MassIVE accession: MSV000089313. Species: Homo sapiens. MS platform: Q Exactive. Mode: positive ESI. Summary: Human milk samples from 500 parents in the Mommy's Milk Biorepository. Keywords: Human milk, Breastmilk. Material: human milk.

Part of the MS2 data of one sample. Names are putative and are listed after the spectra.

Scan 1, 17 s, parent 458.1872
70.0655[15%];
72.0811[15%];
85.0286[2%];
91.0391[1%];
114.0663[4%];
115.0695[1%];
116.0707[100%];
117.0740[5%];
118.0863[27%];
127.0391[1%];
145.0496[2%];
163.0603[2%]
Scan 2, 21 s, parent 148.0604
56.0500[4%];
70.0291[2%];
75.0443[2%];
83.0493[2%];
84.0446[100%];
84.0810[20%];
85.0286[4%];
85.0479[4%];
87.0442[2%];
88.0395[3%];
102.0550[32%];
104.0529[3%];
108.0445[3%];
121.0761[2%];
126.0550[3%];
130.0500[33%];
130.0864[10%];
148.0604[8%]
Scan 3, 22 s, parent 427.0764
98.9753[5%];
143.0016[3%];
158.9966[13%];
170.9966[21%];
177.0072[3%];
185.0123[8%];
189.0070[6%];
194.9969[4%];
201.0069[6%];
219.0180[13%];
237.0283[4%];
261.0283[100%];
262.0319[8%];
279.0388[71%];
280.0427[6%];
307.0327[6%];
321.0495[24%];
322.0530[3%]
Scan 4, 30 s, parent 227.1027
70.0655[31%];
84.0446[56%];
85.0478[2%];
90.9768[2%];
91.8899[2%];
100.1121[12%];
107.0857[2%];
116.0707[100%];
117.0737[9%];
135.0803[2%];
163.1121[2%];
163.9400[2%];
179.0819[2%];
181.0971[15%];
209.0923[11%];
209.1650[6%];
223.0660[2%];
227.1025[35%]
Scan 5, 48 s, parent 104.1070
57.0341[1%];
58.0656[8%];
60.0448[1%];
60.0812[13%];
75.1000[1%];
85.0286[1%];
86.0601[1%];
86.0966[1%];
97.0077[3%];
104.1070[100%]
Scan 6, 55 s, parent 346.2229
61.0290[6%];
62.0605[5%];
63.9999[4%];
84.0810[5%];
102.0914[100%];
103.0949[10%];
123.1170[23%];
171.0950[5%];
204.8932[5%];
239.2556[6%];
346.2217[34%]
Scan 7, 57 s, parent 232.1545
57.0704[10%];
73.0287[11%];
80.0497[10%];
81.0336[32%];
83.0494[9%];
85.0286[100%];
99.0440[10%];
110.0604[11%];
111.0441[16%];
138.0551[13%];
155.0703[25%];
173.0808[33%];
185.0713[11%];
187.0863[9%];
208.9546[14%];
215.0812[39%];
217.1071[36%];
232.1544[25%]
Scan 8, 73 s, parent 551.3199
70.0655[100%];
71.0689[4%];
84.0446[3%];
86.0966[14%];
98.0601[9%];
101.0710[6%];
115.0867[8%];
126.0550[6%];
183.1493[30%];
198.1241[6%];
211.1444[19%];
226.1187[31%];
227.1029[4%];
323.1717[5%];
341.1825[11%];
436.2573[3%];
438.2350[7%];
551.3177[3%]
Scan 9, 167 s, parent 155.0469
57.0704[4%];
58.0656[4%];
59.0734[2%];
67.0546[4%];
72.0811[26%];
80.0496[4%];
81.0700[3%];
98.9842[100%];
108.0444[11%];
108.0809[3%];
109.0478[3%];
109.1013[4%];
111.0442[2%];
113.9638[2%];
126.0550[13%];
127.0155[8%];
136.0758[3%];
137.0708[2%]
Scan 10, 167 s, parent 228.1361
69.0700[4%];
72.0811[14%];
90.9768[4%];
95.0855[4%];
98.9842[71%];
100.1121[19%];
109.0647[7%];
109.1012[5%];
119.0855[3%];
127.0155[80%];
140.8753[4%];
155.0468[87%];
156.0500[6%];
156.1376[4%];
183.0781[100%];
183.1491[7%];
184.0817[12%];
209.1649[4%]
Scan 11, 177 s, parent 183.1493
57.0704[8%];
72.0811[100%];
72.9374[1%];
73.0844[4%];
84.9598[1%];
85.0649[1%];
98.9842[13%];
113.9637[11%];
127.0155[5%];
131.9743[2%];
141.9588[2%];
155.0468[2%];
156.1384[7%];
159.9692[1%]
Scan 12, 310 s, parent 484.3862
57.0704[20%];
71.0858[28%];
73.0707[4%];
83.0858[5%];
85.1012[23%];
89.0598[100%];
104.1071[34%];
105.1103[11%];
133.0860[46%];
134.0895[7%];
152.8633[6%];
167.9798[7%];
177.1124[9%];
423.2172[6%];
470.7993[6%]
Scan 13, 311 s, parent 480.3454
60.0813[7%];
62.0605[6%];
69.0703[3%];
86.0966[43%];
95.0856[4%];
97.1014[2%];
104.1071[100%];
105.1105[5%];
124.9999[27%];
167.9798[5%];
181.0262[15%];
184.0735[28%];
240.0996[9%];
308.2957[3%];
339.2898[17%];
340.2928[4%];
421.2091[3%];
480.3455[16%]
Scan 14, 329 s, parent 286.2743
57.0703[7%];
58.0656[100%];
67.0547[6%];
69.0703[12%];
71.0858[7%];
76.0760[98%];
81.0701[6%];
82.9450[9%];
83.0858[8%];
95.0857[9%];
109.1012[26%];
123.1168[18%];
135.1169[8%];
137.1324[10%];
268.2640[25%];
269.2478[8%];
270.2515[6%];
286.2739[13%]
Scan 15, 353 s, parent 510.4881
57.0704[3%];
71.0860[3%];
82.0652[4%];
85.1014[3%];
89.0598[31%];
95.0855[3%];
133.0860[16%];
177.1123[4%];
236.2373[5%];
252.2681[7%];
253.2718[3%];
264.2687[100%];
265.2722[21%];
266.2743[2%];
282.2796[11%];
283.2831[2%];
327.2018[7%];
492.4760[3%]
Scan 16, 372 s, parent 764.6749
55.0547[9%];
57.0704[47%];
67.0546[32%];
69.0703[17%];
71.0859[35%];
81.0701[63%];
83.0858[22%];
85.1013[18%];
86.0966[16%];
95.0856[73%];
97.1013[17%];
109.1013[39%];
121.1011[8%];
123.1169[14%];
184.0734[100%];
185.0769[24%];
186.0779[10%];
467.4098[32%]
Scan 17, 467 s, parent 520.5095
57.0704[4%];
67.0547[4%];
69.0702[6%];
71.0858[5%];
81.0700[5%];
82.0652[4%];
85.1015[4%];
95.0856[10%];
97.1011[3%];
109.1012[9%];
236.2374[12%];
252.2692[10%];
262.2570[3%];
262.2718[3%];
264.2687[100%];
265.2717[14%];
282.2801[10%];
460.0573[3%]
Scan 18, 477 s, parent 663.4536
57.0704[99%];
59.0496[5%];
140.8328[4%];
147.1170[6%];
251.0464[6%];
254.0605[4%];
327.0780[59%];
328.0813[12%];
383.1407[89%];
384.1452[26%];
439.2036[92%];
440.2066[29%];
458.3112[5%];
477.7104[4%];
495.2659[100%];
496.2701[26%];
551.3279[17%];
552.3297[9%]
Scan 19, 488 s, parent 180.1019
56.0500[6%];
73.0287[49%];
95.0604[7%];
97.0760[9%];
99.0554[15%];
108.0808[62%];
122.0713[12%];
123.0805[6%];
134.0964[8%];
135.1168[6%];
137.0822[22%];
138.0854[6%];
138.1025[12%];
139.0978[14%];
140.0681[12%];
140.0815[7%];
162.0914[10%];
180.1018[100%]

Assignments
1 (458.1872): Formula only (level 4): ion C17H32NO13+; adduct uncertain.
2 (148.0604): Composition C5H10NO4+; not identified further.
Peak formulas, by exact mass: 148.0604 C5H10NO4+ precursor | 130.0500 C5H8NO3+ (H2O lost) | 102.0550 C4H8NO2+ (CH2O2 lost) | 84.0446 C4H6NO+ (CH2O2 + H2O lost) | 56.0500 C3H6N+ (C2H4O4 lost)
3 (427.0764): Unknown.
4 (227.1027): Level 2: PyroGlu-Pro | C10H14N2O4 | [M+H]+ | O=C1CCC(C(=O)N2CCCC2C(=O)O)N1.
Peak formulas, by exact mass: 227.1025 C10H15N2O4+ precursor | 209.0923 C10H13N2O3+ (H2O lost) | 181.0971 C9H13N2O2+ (CH2O2 lost) | 116.0707 C5H10NO2+ | 84.0446 C4H6NO+ (piece *C1CCC(=O)N1) | 70.0655 C4H8N+ pyrrolinium (proline/pyrrolidine immonium)
5 (104.1070): Best structure, with high confidence: Choline, C[N+](C)(C)CCO (C5H14NO, [M]+).
Structure candidates for C5H14NO [M]+, most likely first: Choline, C[N+](C)(C)CCO (96%) | something else (4%)
Peak formulas, by exact mass: 104.1070 C5H14NO+ precursor | 86.0966 C5H12N+ (H2O lost) | 60.0812 C3H10N+ protonated trimethylamine | 60.0448 C2H6NO+ (C3H8 lost) | 58.0656 C3H8N+ dimethyliminium
6 (346.2229): Ion C17H32NO6+, likely [M+H]+ of C17H31NO6; structure open.
Structure candidates for C17H31NO6 [M+H]+, most likely first: CC1(C)CC(OC(=O)CCC(=O)OCCO)CC(C)(C)N1CCO (in silico) (16%) | CC1(C)CC(OCCOC(=O)CCC(=O)O)CC(C)(C)N1CCO (in silico) (5%) | something else (79%)
Peak formulas, by exact mass: 346.2217 C17H32NO6+ precursor | 123.1170 C9H15+ | 102.0914 C5H12NO+ | 84.0810 C5H10N+ | 62.0605 C2H8NO+ | 61.0290 C2H5O2+
7 (232.1545): Level 3: CAR 4:0 | C11H21NO4 | [M+H]+.
Peak formulas, by exact mass: 232.1544 C11H22NO4+ precursor | 173.0808 C8H13O4+ (C3H9N lost) | 155.0703 C8H11O3+ (C3H11NO lost) | 111.0441 C6H7O2+ | 110.0604 C6H8NO+ | 99.0440 C5H7O2+ | 85.0286 C4H5O2+ | 83.0494 C5H7O+ | 81.0336 C5H5O+ | 80.0497 C5H6N+ | 73.0287 C3H5O2+ | 57.0704 C4H9+
8 (551.3199): Ion C26H43N6O7+, likely [M+H]+ of C26H42N6O7; structure open.
Peak formulas, by exact mass: 551.3177 C26H43N6O7+ precursor | 438.2350 C20H32N5O6+ | 341.1825 C15H25N4O5+ | 323.1717 C15H23N4O4+ | 226.1187 C10H16N3O3+ | 211.1444 C11H19N2O2+ | 198.1241 C9H16N3O2+ | 183.1493 C10H19N2O+ | 126.0550 C6H8NO2+ | 115.0867 C5H11N2O+ | 101.0710 C4H9N2O+ | 98.0601 C5H8NO+ | 86.0966 C5H12N+ | 70.0655 C4H8N+
9 (155.0469): Composition C4H12O4P+; not identified further. May be an in-source fragment.
Peak formulas, by exact mass: 127.0155 C2H8O4P+ (C2H4 lost) | 98.9842 H4O4P+ (C4H8 lost)
10 (228.1361): Ion C8H23NO4P+, likely [M+NH4]+ of C8H19O4P; structure open.
Structure candidates for C8H19O4P [M+NH4]+, most likely first: butyl diethyl phosphate, CCCCOP(=O)(OCC)OCC (40%) | diethyl 2-methylpropyl phosphate, CCOP(=O)(OCC)OCC(C)C (3%) | something else (57%)
Peak formulas, by exact mass: 183.0781 C6H16O4P+ (C2H7N lost) | 155.0468 C4H12O4P+ (C4H11N lost) | 127.0155 C2H8O4P+ | 109.1012 C8H13+ | 109.0647 C7H9O+ | 98.9842 H4O4P+ | 69.0700 C5H9+
11 (183.1493): Ion C10H19N2O+, likely [M+H]+ of C10H18N2O; structure open.
Peak formulas, by exact mass: 156.1384 C9H18NO+ (HCN lost) | 72.0811 C4H10N+ | 57.0704 C4H9+
12 (484.3862): Composition C24H54NO8+; not identified further. Class: Organooxygen compounds.
Peak formulas, by exact mass: 177.1124 C8H17O4+ | 133.0860 C6H13O3+ | 89.0598 C4H9O2+ | 85.1012 C6H13+ | 83.0858 C6H11+ | 71.0858 C5H11+ | 57.0704 C4H9+
13 (480.3454): Composition C24H51NO6P+; not identified further.
Peak formulas, by exact mass: 480.3455 C24H51NO6P+ precursor | 339.2898 C21H39O3+ | 240.0996 C8H19NO5P+ | 184.0735 C5H15NO4P+ | 181.0262 C5H10O5P+ | 124.9999 C2H6O4P+ | 104.1071 C5H14NO+ | 95.0856 C7H11+ | 86.0966 C5H12N+ | 62.0605 C2H8NO+ | 60.0813 C3H10N+
14 (286.2743): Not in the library, but it fragments like Lauric isopropanolamide (CCCCCCCCCCCC(=O)NCC(C)O) offset by +28.0313 = +C2H4. So [M+H]+ of C17H35NO2. Most simply C2H4 more (chain two carbons longer, or two methyls), position undetermined. The link is tentative.
Peak formulas, by exact mass: 286.2739 C17H36NO2+ precursor | 269.2478 C17H33O2+ (NH3 lost) | 268.2640 C17H34NO+ (H2O lost) | 137.1324 C10H17+ | 123.1168 C9H15+ | 109.1012 C8H13+ | 95.0857 C7H11+ | 83.0858 C6H11+ | 81.0701 C6H9+ | 76.0760 C3H10NO+ | 71.0858 C5H11+ | 69.0703 C5H9+ | 67.0547 C5H7+ | 58.0656 C3H8N+ | 57.0703 C4H9+
15 (510.4881): Head-group and chain ions give ceramide: Cer 18:1;O2/14:0, C32H63NO3, [M+H]+.
Peak formulas, by exact mass: 282.2796 C18H36NO+ | 264.2687 C18H34N+ | 252.2681 C17H34N+ | 236.2373 C16H30N+ | 82.0652 C5H8N+
16 (764.6749): Formula only (level 4): ion C47H90NO6+; adduct uncertain.
Peak formulas, by exact mass: 467.4098 C29H55O4+ | 184.0734 C9H12O4+• | 123.1169 C9H15+ | 121.1011 C9H13+ | 109.1013 C8H13+ | 97.1013 C7H13+ | 95.0856 C7H11+ | 86.0966 C5H12N+ | 85.1013 C6H13+ | 83.0858 C6H11+ | 81.0701 C6H9+ | 71.0859 C5H11+ | 69.0703 C5H9+ | 67.0546 C5H7+ | 57.0704 C4H9+ | 55.0547 C4H7+
17 (520.5095): Lipid: Cer 18:1;O2/16:0 (C34H67NO3, [M+H-H2O]+).
Peak formulas, by exact mass: 282.2801 C18H36NO+ | 264.2687 C18H34N+ | 252.2692 C17H34N+ | 236.2374 C16H30N+ | 109.1012 C8H13+ | 95.0856 C7H11+ | 81.0700 C6H9+ | 71.0858 C5H11+ | 69.0702 C5H9+
18 (663.4536): Unknown.
19 (180.1019): Composition C10H14NO2+; not identified further.
Peak formulas, by exact mass: 180.1018 C10H14NO2+ precursor | 162.0914 C10H12NO+ (H2O lost) | 134.0964 C9H12N+ (CH2O2 lost) | 123.0805 C8H11O+ (C2H3NO lost) | 108.0808 C7H10N+ (C3H4O2 lost) | 73.0287 C3H5O2+ | 56.0500 C3H6N+
